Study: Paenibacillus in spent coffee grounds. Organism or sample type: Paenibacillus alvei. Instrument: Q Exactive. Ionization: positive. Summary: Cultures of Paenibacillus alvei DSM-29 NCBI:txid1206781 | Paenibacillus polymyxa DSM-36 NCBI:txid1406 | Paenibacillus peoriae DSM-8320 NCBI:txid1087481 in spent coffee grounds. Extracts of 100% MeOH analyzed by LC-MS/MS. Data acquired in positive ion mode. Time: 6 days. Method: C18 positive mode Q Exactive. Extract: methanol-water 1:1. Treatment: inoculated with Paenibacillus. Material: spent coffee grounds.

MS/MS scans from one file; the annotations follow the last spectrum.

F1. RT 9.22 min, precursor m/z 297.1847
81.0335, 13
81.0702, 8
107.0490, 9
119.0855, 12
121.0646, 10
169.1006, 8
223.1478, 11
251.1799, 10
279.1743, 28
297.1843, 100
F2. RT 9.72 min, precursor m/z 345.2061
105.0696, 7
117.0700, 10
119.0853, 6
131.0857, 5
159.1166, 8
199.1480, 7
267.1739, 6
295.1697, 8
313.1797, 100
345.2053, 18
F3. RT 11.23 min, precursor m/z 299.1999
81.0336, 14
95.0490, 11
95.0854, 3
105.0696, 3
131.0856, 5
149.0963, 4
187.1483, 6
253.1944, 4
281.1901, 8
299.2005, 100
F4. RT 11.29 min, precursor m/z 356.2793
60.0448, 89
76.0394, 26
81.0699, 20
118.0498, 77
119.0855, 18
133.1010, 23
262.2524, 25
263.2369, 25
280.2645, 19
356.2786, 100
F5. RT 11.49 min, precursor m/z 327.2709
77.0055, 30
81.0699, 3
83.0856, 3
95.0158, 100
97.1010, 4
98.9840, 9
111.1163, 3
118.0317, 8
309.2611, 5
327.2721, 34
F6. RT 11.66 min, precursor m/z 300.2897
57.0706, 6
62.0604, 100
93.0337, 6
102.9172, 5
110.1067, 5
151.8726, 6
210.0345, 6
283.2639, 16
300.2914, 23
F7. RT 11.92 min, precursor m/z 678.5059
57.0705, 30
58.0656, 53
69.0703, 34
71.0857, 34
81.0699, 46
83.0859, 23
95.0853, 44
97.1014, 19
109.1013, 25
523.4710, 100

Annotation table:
F1 (297.1847): Ion formula C20H25O2+; adduct and structure open.
Fragment ions: m/z 81.0335 C5H5O+ | m/z 81.0702 C6H9+ | m/z 107.0490 C7H7O+ | m/z 119.0855 C9H11+ | m/z 121.0646 C8H9O+ | m/z 169.1006 C13H13+ | m/z 223.1478 C17H19+ (loss of C3H6O2) | m/z 251.1799 C19H23+ (loss of CH2O2) | m/z 279.1743 C20H23O+ (loss of H2O) | m/z 297.1843 precursor
F2 (345.2061): Ion formula C21H29O4+; adduct and structure open.
Fragment ions: m/z 105.0696 C8H9+ | m/z 117.0700 C9H9+ | m/z 119.0853 C9H11+ | m/z 131.0857 C10H11+ | m/z 159.1166 C12H15+ | m/z 199.1480 C15H19+ | m/z 267.1739 C19H23O+ (loss of C2H6O3) | m/z 295.1697 C20H23O2+ (loss of CH6O2) | m/z 313.1797 C20H25O3+ (loss of CH4O) | m/z 345.2053 precursor
F3 (299.1999): Ion formula C20H27O2+; adduct and structure open. Confidence 1.00.
Fragment ions: m/z 81.0336 C5H5O+ | m/z 95.0490 C6H7O+ | m/z 95.0854 C7H11+ | m/z 105.0696 C8H9+ | m/z 131.0856 C10H11+ | m/z 149.0963 C10H13O+ | m/z 187.1483 C14H19+ | m/z 253.1944 C19H25+ (loss of CH2O2) | m/z 281.1901 C20H25O+ (loss of H2O) | m/z 299.2005 precursor
F4 (356.2793): Ion formula C20H38NO4+; adduct and structure open.
Fragment ions: m/z 60.0448 C2H6NO+ | m/z 76.0394 C2H6NO2+ | m/z 81.0699 C6H9+ | m/z 118.0498 C4H8NO3+ | m/z 119.0855 C9H11+ | m/z 133.1010 C10H13+ | m/z 262.2524 C18H32N+ (loss of C2H6O4) | m/z 263.2369 C18H31O+ (loss of C2H7NO3) | m/z 356.2786 precursor
F5 (327.2709): No confident match or formula.
F6 (300.2897): Lipid: NAE 16:0 (C18H37NO2, [M+H]+).
Fragment ions: m/z 57.0706 C4H9+ | m/z 62.0604 C2H8NO+ | m/z 283.2639 C18H35O2+ (loss of NH3) | m/z 300.2914 precursor
F7 (678.5059): Ion C36H73NO8P+, likely [M+H]+ of C36H72NO8P; structure open. Class: Glycerophospholipids.
Fragment ions: m/z 57.0705 C4H9+ | m/z 58.0656 C3H8N+ | m/z 69.0703 C5H9+ | m/z 71.0857 C5H11+ | m/z 81.0699 C6H9+ | m/z 83.0859 C6H11+ | m/z 95.0853 C7H11+ | m/z 97.1014 C7H13+ | m/z 109.1013 C8H13+ | m/z 523.4710 C33H63O4+
Ranked candidates for C36H72NO8P [M+H]+: CCCCCCCCCCCCCCC(=O)OCC(COP(=O)(O)OCCNC)OC(=O)CCCCCCCCCCCCCC 0.18 | CCCCCCCCCCCCCCC(=O)OCC(COP(=O)(O)OCCCN)OC(=O)CCCCCCCCCCCCCC 0.11 | CCCCCCCCCCCCCCCC(=O)OC(COC(=O)CCCCCCCCCCCCC)COP(=O)(O)OCCCN 0.03 | other 0.68
